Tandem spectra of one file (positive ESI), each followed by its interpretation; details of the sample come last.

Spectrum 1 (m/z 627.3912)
83.0498: 31 [C5H7O+]
91.0547: 31 [C7H7+]
93.0704: 42 [C7H9+]
95.0496: 27 [C6H7O+]
95.0861: 39 [C7H11+]
105.0703: 32 [C8H9+]
107.0859: 99 [C8H11+]
109.0651: 52 [C7H9O+]
119.0858: 33 [C9H11+]
121.1014: 35 [C9H13+]
123.0806: 42 [C8H11O+]
133.1013: 27 [C10H13+]
135.0805: 100 [C9H11O+]
627.3865: 91 [precursor]
ID: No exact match. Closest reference: carbenoxolone, CC1(C(=O)O)CCC2(C)CCC3(C)C(=CC(=O)C4C5(C)CCC(OC(=O)CCC(=O)O)C(C)(C)C5CCC43C)C2C1 ([M+H]+ 571.3629), shifted by +56.0262 (+C3H4O). That gives C37H54O8 ([M+H]+). The scaffold is a hypothesis. tR 11.4 min.

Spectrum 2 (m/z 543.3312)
91.0548: 25 [C7H7+]
93.0704: 31 [C7H9+]
95.0860: 40 [C7H11+]
105.0702: 33 [C8H9+]
107.0860: 63 [C8H11+]
109.0652: 70 [C7H9O+]
111.0808: 100 [C7H11O+]
119.0859: 32 [C9H11+]
123.0807: 44 [C8H11O+]
135.0806: 67 [C9H11O+]
163.1119: 24 [C11H15O+]
215.1429: 27 [C15H19O+]
293.1747: 42 [C17H25O4+]
329.1747: 34 [C20H25O4+]
ID: Ion formula C32H47O7+; adduct and structure open. tR 10.1 min.

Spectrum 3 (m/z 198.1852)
72.0451: 11 [C3H6NO+ loss of C9H18]
83.0861: 65 [C6H11+ loss of C6H13NO]
97.1016: 22 [C7H13+ loss of C5H11NO]
100.1125: 3
156.1747: 100 [C10H22N+ loss of C2H2O]
198.1853: 40 [precursor]
ID: Likely formula C12H23NO ([M+H]+, ion C12H24NO+). tR 9.4 min.

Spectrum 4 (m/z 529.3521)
81.0705: 12 [C6H9+]
93.0704: 10 [C7H9+]
95.0860: 12 [C7H11+]
107.0859: 29 [C8H11+]
109.0651: 22 [C7H9O+]
111.0807: 12 [C7H11O+]
121.1014: 22 [C9H13+]
125.0962: 19 [C8H13O+]
135.0805: 39 [C9H11O+]
139.1117: 60 [C9H15O+]
167.1066: 20 [C10H15O2+]
185.1172: 100 [C10H17O3+]
193.1222: 10 [C12H17O2+]
511.3420: 14 [C32H47O5+ loss of H2O]
ID: Ion formula C32H49O6+; adduct and structure open. tR 10.9 min.

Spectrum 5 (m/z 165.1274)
81.0705: 10 [C6H9+ loss of C5H8O]
91.0548: 7 [C7H7+ loss of C4H10O]
93.0704: 55 [C7H9+ loss of C4H8O]
95.0861: 12 [C7H11+ loss of C4H6O]
105.0703: 9 [C8H9+ loss of C3H8O]
107.0859: 32 [C8H11+ loss of C3H6O]
109.0652: 14 [C7H9O+ loss of C4H8]
109.1016: 76 [C8H13+ loss of C3H4O]
119.0858: 8 [C9H11+ loss of C2H6O]
121.1014: 8 [C9H13+ loss of C2H4O]
123.0807: 12 [C8H11O+ loss of C3H6]
123.1171: 6 [C9H15+ loss of C2H2O]
147.1169: 12 [C11H15+ loss of H2O]
165.1275: 100 [precursor]
ID: Ion formula C11H17O+; adduct and structure open. tR 9.0 min.

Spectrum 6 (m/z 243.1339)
70.0658: 10 [C4H8N+ loss of C7H11NO4]
81.0705: 61 [C6H9+ loss of C5H10N2O4]
84.0450: 83 [C4H6NO+ loss of C7H13NO3]
86.0970: 100 [C5H12N+ loss of C6H7NO4]
95.0860: 50 [C7H11+ loss of C4H8N2O4]
122.0602: 16 [C7H8NO+ loss of C4H11NO3]
129.0660: 30 [C5H9N2O2+ loss of C6H10O2]
132.1020: 36 [C6H14NO2+ loss of C5H5NO2]
137.1325: 37 [C10H17+ loss of CH2N2O4]
180.1383: 12
187.1231: 10
197.1285: 73 [C10H17N2O2+ loss of CH2O2]
198.1488: 29
215.1181: 10
ID: Likely formula C11H18N2O4 ([M+H]+, ion C11H19N2O4+). tR 8.6 min.

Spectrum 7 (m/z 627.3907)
79.0549: 34 [C6H7+]
91.0548: 29 [C7H7+]
93.0705: 53 [C7H9+]
95.0497: 24 [C6H7O+]
95.0861: 44 [C7H11+]
105.0703: 27 [C8H9+]
107.0860: 100 [C8H11+]
109.0652: 36 [C7H9O+]
119.0858: 29 [C9H11+]
121.0652: 24 [C8H9O+]
123.0807: 45 [C8H11O+]
133.1014: 30 [C10H13+]
135.0806: 99 [C9H11O+]
161.0960: 25 [C11H13O+]
ID: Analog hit: carbenoxolone | CC1(C(=O)O)CCC2(C)CCC3(C)C(=CC(=O)C4C5(C)CCC(OC(=O)CCC(=O)O)C(C)(C)C5CCC43C)C2C1 | [M+H]+ | delta +56.0262 | +C3H4O. So [M+H]+ of C37H54O8. The formula is firmer than the structure. tR 10.8 min.

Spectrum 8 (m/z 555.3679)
81.0705: 42 [C6H9+]
83.0497: 59
93.0704: 56 [C7H9+]
95.0861: 66 [C7H11+]
107.0859: 100 [C8H11+]
109.0652: 67 [C7H9O+]
109.1015: 57 [C8H13+]
119.0857: 51 [C9H11+]
121.1014: 45 [C9H13+]
123.0807: 50 [C8H11O+]
133.1011: 40 [C10H13+]
135.0806: 89 [C9H11O+]
147.1168: 40 [C11H15+]
163.1117: 52 [C11H15O+]
ID: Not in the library, but it fragments like Alisol C monoacetate (CC(=O)OC(CC(C)C1=C2CC(O)C3C4(C)CCC(=O)C(C)(C)C4CCC3(C)C2(C)CC1=O)C1OC1(C)C) offset by +26.0157 = +C2H2. Formula C34H50O6, [M+H]+. Reads as C2H2 more (two carbons and a double bond). The scaffold is a hypothesis. tR 11.2 min.

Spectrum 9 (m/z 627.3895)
83.0497: 54 [C5H7O+]
91.0547: 36 [C7H7+]
93.0704: 72 [C7H9+]
95.0496: 32 [C6H7O+]
95.0860: 53 [C7H11+]
105.0703: 34 [C8H9+]
107.0859: 100 [C8H11+]
109.0651: 38 [C7H9O+]
109.1015: 44 [C8H13+]
119.0858: 40 [C9H11+]
121.1014: 35 [C9H13+]
123.0806: 54 [C8H11O+]
133.1012: 36 [C10H13+]
135.0805: 97 [C9H11O+]
ID: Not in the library, but it fragments like carbenoxolone (CC1(C(=O)O)CCC2(C)CCC3(C)C(=CC(=O)C4C5(C)CCC(OC(=O)CCC(=O)O)C(C)(C)C5CCC43C)C2C1) offset by +56.0262 = +C3H4O. Likely C37H54O8, observed as [M+H]+. The formula is firmer than the structure. tR 10.9 min.

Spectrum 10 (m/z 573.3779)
93.0703: 17 [C7H9+]
95.0860: 20 [C7H11+]
105.0703: 17 [C8H9+]
107.0859: 45 [C8H11+]
109.0652: 32 [C7H9O+]
109.1016: 18 [C8H13+]
119.0858: 20 [C9H11+]
121.1013: 15 [C9H13+]
123.0806: 16 [C8H11O+]
135.0806: 66 [C9H11O+]
291.1567: 16
391.2463: 18
473.2878: 30
573.3787: 100 [precursor]
ID: Ion formula C34H53O7+; adduct and structure open. tR 11.5 min.

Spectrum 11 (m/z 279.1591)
83.0133: 8 [C4H3O2+ loss of C12H20O2]
83.0861: 13 [C6H11+ loss of C10H12O4]
93.0703: 11 [C7H9+ loss of C9H14O4]
97.0288: 13 [C5H5O2+ loss of C11H18O2]
97.0652: 12 [C6H9O+ loss of C10H14O3]
111.0807: 8 [C7H11O+ loss of C9H12O3]
125.0598: 19 [C7H9O2+ loss of C9H14O2]
141.0546: 18 [C7H9O3+ loss of C9H14O]
153.0546: 11 [C8H9O3+ loss of C8H14O]
169.0859: 60 [C9H13O3+ loss of C7H10O]
197.0808: 100 [C10H13O4+ loss of C6H10]
219.0568: 11
238.1776: 21
279.1577: 9 [precursor]
ID: Likely formula C16H22O4 ([M+H]+, ion C16H23O4+). tR 9.4 min.

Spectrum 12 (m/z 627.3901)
83.0497: 65 [C5H7O+]
91.0548: 22 [C7H7+]
93.0704: 30 [C7H9+]
95.0496: 34 [C6H7O+]
95.0860: 32 [C7H11+]
105.0703: 20 [C8H9+]
107.0859: 74 [C8H11+]
109.0652: 25 [C7H9O+]
119.0858: 22 [C9H11+]
121.1014: 20 [C9H13+]
123.0807: 29 [C8H11O+]
135.0805: 100 [C9H11O+]
161.0961: 22 [C11H13O+]
191.1430: 42 [C13H19O+]
ID: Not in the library, but it fragments like carbenoxolone (CC1(C(=O)O)CCC2(C)CCC3(C)C(=CC(=O)C4C5(C)CCC(OC(=O)CCC(=O)O)C(C)(C)C5CCC43C)C2C1) offset by +56.0262 = +C3H4O. Likely C37H54O8, observed as [M+H]+. Treat the relationship as a lead only. tR 10.5 min.

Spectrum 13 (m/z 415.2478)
81.0704: 43 [C6H9+]
93.0704: 55 [C7H9+]
95.0496: 63 [C6H7O+]
95.0860: 45 [C7H11+]
105.0703: 57 [C8H9+]
107.0859: 72 [C8H11+]
109.0651: 61 [C7H9O+]
109.1015: 52 [C8H13+]
119.0857: 47 [C9H11+]
123.0806: 40 [C8H11O+]
133.1012: 65 [C10H13+]
143.0855: 39 [C11H11+]
145.1012: 50 [C11H13+]
161.0960: 100 [C11H13O+]
ID: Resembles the [M+H]+ spectrum of Atranone B (COC1=C(C(C)C)C2CC=C(C)C3OC(C)(O)C4C(=O)OC(=C(C)CCC2(C)OC1=O)C34, m/z 447.2377); the precursor differs by -O2. That gives C25H34O5 ([M+H]+). The scaffold is a hypothesis. tR 9.5 min.

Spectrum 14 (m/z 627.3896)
79.0549: 32 [C6H7+]
83.0498: 33 [C5H7O+]
91.0548: 31 [C7H7+]
93.0704: 39 [C7H9+]
95.0496: 30 [C6H7O+]
95.0860: 38 [C7H11+]
105.0704: 26 [C8H9+]
107.0860: 90 [C8H11+]
109.0651: 32 [C7H9O+]
119.0858: 31 [C9H11+]
121.1015: 26 [C9H13+]
123.0808: 36 [C8H11O+]
133.1014: 28 [C10H13+]
135.0806: 100 [C9H11O+]
ID: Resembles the [M+H]+ spectrum of carbenoxolone (CC1(C(=O)O)CCC2(C)CCC3(C)C(=CC(=O)C4C5(C)CCC(OC(=O)CCC(=O)O)C(C)(C)C5CCC43C)C2C1, m/z 571.3629); the precursor differs by +C3H4O. That gives C37H54O8 ([M+H]+). The formula is firmer than the structure. tR 10.8 min.

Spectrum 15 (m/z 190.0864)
91.0547: 23 [C7H7+ loss of C4H5NO2]
105.0703: 50 [C8H9+ loss of C3H3NO2]
118.0648: 20 [C8H8N+ loss of C3H4O2]
120.0806: 30 [C8H10N+ loss of C3H2O2]
131.0851: 20 [C10H11+ loss of CHNO2]
133.0651: 21 [C9H9O+ loss of C2H3NO]
146.0600: 56 [C9H8NO+ loss of C2H4O]
146.0959: 100 [C10H12N+ loss of CO2]
150.0548: 24 [C8H8NO2+ loss of C3H4]
162.0370: 24
164.0701: 37 [C9H10NO2+ loss of C2H2]
164.1058: 22
174.0551: 45 [C10H8NO2+ loss of CH4]
174.0907: 50
ID: Ion formula C11H12NO2+; adduct and structure open. tR 8.6 min.

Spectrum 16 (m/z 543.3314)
81.0705: 35 [C6H9+]
83.0498: 35 [C5H7O+]
93.0704: 40 [C7H9+]
95.0496: 100 [C6H7O+]
95.0860: 52 [C7H11+]
107.0859: 71 [C8H11+]
109.0653: 58 [C7H9O+]
109.1016: 44 [C8H13+]
119.0857: 42 [C9H11+]
121.1013: 38 [C9H13+]
123.0807: 41 [C8H11O+]
133.1013: 40 [C10H13+]
135.0805: 49 [C9H11O+]
163.1117: 61 [C11H15O+]
ID: Ion formula C32H47O7+; adduct and structure open. tR 11.0 min.

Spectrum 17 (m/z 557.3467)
81.0705: 30 [C6H9+]
83.0498: 79 [C5H7O+]
93.0704: 29 [C7H9+]
95.0860: 35 [C7H11+]
107.0859: 53 [C8H11+]
109.0652: 98 [C7H9O+]
109.1015: 35 [C8H13+]
119.0859: 31 [C9H11+]
123.0806: 30 [C8H11O+]
135.0806: 41 [C9H11O+]
153.0547: 67 [C8H9O3+]
155.0704: 100 [C8H11O3+]
163.1119: 36 [C11H15O+]
251.1272: 35 [C14H19O4+]
ID: Likely formula C33H48O7 ([M+H]+, ion C33H49O7+). tR 11.4 min.
Structure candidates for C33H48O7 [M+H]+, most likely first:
  Kazusamycin, CCC(C=CC1OC(=O)C=CC1C)=CC(C)CC=CC(C)=CC(CO)C(=O)C(C)C(O)C(C)CC(C)=CC(=O)O 0.10
  none of these 0.90

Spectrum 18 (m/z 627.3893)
83.0497: 58 [C5H7O+]
91.0547: 33 [C7H7+]
93.0703: 69 [C7H9+]
95.0497: 34 [C6H7O+]
95.0860: 52 [C7H11+]
107.0859: 100 [C8H11+]
109.0651: 43 [C7H9O+]
109.1017: 47 [C8H13+]
119.0856: 31 [C9H11+]
121.1014: 34 [C9H13+]
123.0806: 51 [C8H11O+]
133.1011: 36 [C10H13+]
135.0805: 93 [C9H11O+]
136.0838: 30
ID: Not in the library, but it fragments like carbenoxolone (CC1(C(=O)O)CCC2(C)CCC3(C)C(=CC(=O)C4C5(C)CCC(OC(=O)CCC(=O)O)C(C)(C)C5CCC43C)C2C1) offset by +56.0262 = +C3H4O. So [M+H]+ of C37H54O8. Treat the relationship as a lead only. tR 10.9 min.

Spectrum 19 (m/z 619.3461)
151.0730: 5 [C7H12NaO2+]
223.1299: 3 [C11H20NaO3+]
287.1253: 13 [C15H20NaO4+]
361.1621: 25 [C18H26NaO6+]
419.2040: 60 [C21H32NaO7+]
473.2499: 5
491.2600: 2
619.3450: 100 [precursor]
ID: Likely formula C32H52O10 ([M+Na]+, ion C32H52NaO10+). tR 10.0 min.

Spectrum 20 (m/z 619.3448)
287.1252: 28 [C15H20NaO4+]
361.1620: 23 [C18H26NaO6+]
419.2038: 52 [C21H32NaO7+]
473.2507: 8 [C25H38NaO7+ loss of C7H14O3]
619.3450: 100 [precursor]
ID: Likely formula C32H52O10 ([M+Na]+, ion C32H52NaO10+). tR 10.4 min.

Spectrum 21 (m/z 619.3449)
151.0730: 4 [C7H12NaO2+]
223.1306: 2
287.1253: 18 [C15H20NaO4+]
361.1623: 26 [C18H26NaO6+]
419.2040: 67 [C21H32NaO7+]
473.2500: 4
491.2614: 2
619.3453: 100 [precursor]
ID: Likely formula C32H52O10 ([M+Na]+, ion C32H52NaO10+). tR 10.0 min.

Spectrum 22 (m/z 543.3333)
93.0704: 37 [C7H9+]
95.0860: 48 [C7H11+]
105.0704: 40 [C8H9+]
107.0860: 87 [C8H11+]
109.0652: 65 [C7H9O+]
111.0808: 60 [C7H11O+]
119.0860: 44 [C9H11+]
123.0807: 52 [C8H11O+]
131.0859: 35 [C10H11+]
135.0806: 100 [C9H11O+]
163.1120: 51 [C11H15O+]
215.1432: 43
293.1744: 52
329.1755: 59
ID: Level 3: related to the [M+H-2H2O]+ ion of Cucurbitacin IIb, CC(C)(O)CCC(=O)C(C)(O)C1C(O)CC2(C)C3CC=C4C(CC(O)C(O)C4(C)C)C3(C)C(=O)CC12C, with +C2H2O2 (+58.0055 Da). That gives C32H47O7+. The formula is firmer than the structure. tR 10.2 min.

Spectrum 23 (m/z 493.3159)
81.0704: 40 [C6H9+]
93.0704: 42 [C7H9+]
95.0497: 94 [C6H7O+]
95.0860: 53 [C7H11+]
97.0652: 39 [C6H9O+]
107.0858: 66 [C8H11+]
109.1015: 35 [C8H13+]
113.0601: 40 [C6H9O2+]
121.1014: 44 [C9H13+]
133.1012: 32 [C10H13+]
135.0806: 37 [C9H11O+]
137.0961: 100 [C9H13O+]
149.0962: 32 [C10H13O+]
171.1024: 44 [C9H15O3+]
ID: Ion formula C28H45O7+; adduct and structure open. tR 10.2 min.

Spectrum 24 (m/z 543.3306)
91.0548: 36 [C7H7+]
95.0861: 44 [C7H11+]
105.0704: 38 [C8H9+]
107.0859: 91 [C8H11+]
109.0653: 65 [C7H9O+]
111.0809: 57 [C7H11O+]
119.0859: 38 [C9H11+]
123.0807: 52 [C8H11O+]
135.0806: 100 [C9H11O+]
159.1170: 35 [C12H15+]
163.1116: 34 [C11H15O+]
215.1435: 47 [C15H19O+]
293.1748: 73 [C17H25O4+]
329.1748: 68 [C20H25O4+]
ID: Ion formula C32H47O7+; adduct and structure open. tR 10.2 min.

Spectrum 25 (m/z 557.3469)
83.0497: 100 [C5H7O+]
93.0703: 96 [C7H9+]
95.0859: 60 [C7H11+]
105.0702: 41 [C8H9+]
107.0858: 69 [C8H11+]
109.0651: 44 [C7H9O+]
119.0857: 43 [C9H11+]
121.0649: 42 [C8H9O+]
123.0806: 59 [C8H11O+]
127.0391: 58 [C6H7O3+]
133.1012: 58 [C10H13+]
135.0804: 40 [C9H11O+]
161.0960: 42 [C11H13O+]
163.1116: 40 [C11H15O+]
ID: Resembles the [M+H]+ spectrum of Alisol C monoacetate (CC(=O)OC(CC(C)C1=C2CC(O)C3C4(C)CCC(=O)C(C)(C)C4CCC3(C)C2(C)CC1=O)C1OC1(C)C, m/z 529.3524); the precursor differs by +CO. So [M+H]+ of C33H48O7. The scaffold is a hypothesis. tR 10.9 min.

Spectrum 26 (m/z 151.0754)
79.0548: 19 [C6H7+ loss of C3H4O2]
85.0653: 9 [C5H9O+ loss of C4H2O]
91.0547: 12 [C7H7+ loss of C2H4O2]
93.0704: 35 [C7H9+ loss of C2H2O2]
107.0495: 10 [C7H7O+ loss of C2H4O]
107.0859: 100 [C8H11+ loss of CO2]
110.0841: 15
111.0807: 20
111.0920: 18
119.0418: 9
124.1123: 15
135.0804: 30
136.0394: 13
138.0787: 12
ID: Ion formula C9H11O2+; adduct and structure open. tR 8.5 min.

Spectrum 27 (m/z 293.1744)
81.0705: 60 [C6H9+]
93.0704: 37 [C7H9+]
95.0861: 43 [C7H11+ loss of C10H14O4]
107.0859: 80 [C8H11+ loss of C9H14O4]
109.0651: 100 [C7H9O+ loss of C10H16O3]
109.1015: 38 [C8H13+ loss of C9H12O4]
119.0859: 35 [C9H11+ loss of C8H14O4]
121.1014: 66 [C9H13+ loss of C8H12O4]
123.0807: 97 [C8H11O+ loss of C9H14O3]
133.1013: 38 [C10H13+ loss of C7H12O4]
147.1168: 28 [C11H15+ loss of C6H10O4]
153.0546: 45 [C8H9O3+ loss of C9H16O]
189.1275: 33 [C13H17O+ loss of C4H8O3]
293.1750: 32 [precursor]
ID: Ion formula C17H25O4+; adduct and structure open. tR 11.4 min.

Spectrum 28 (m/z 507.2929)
151.0730: 12 [C7H12NaO2+]
223.1304: 8 [C11H20NaO3+]
249.1096: 26 [C12H18NaO4+]
307.1514: 90 [C15H24NaO5+]
361.1983: 3
379.2091: 5 [C19H32NaO6+ loss of C7H12O2]
407.2038: 3
471.2716: 3
489.2818: 7 [C26H42NaO7+ loss of H2O]
507.2928: 100 [precursor]
ID: Likely formula C26H44O8 ([M+Na]+, ion C26H44NaO8+). tR 10.1 min.

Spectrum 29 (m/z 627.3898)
81.0705: 33 [C6H9+]
83.0498: 52 [C5H7O+]
93.0704: 49 [C7H9+]
95.0496: 36 [C6H7O+]
95.0860: 59 [C7H11+]
107.0859: 89 [C8H11+]
109.0652: 52 [C7H9O+]
109.1016: 38 [C8H13+]
119.0858: 37 [C9H11+]
121.1015: 33 [C9H13+]
123.0807: 54 [C8H11O+]
133.1012: 40 [C10H13+]
135.0805: 100 [C9H11O+]
627.3878: 39 [precursor]
ID: Level 3: related to the [M+H]+ ion of carbenoxolone, CC1(C(=O)O)CCC2(C)CCC3(C)C(=CC(=O)C4C5(C)CCC(OC(=O)CCC(=O)O)C(C)(C)C5CCC43C)C2C1, with +C3H4O (+56.0262 Da). So [M+H]+ of C37H54O8. The scaffold is a hypothesis. tR 11.5 min.

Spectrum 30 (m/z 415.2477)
91.0547: 6 [C7H7+]
93.0704: 7 [C7H9+]
95.0496: 8 [C6H7O+]
95.0860: 8 [C7H11+]
105.0703: 12 [C8H9+]
107.0859: 8 [C8H11+]
109.0652: 6 [C7H9O+]
109.1015: 5 [C8H13+]
119.0858: 100 [C9H11+]
121.0650: 5 [C8H9O+]
123.0806: 6 [C8H11O+]
133.1013: 10 [C10H13+]
161.0961: 18 [C11H13O+]
219.1379: 6 [C14H19O2+ loss of C11H16O3]
ID: Ion formula C25H35O5+; adduct and structure open. tR 11.3 min.

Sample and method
Sample origin: Streptomyces scabiei
MS platform: Q Exactive
Sample metadata: genotype: wild type; medium: modified YMS agar; extract: ethyl acetate; strain: 87.22
Dataset: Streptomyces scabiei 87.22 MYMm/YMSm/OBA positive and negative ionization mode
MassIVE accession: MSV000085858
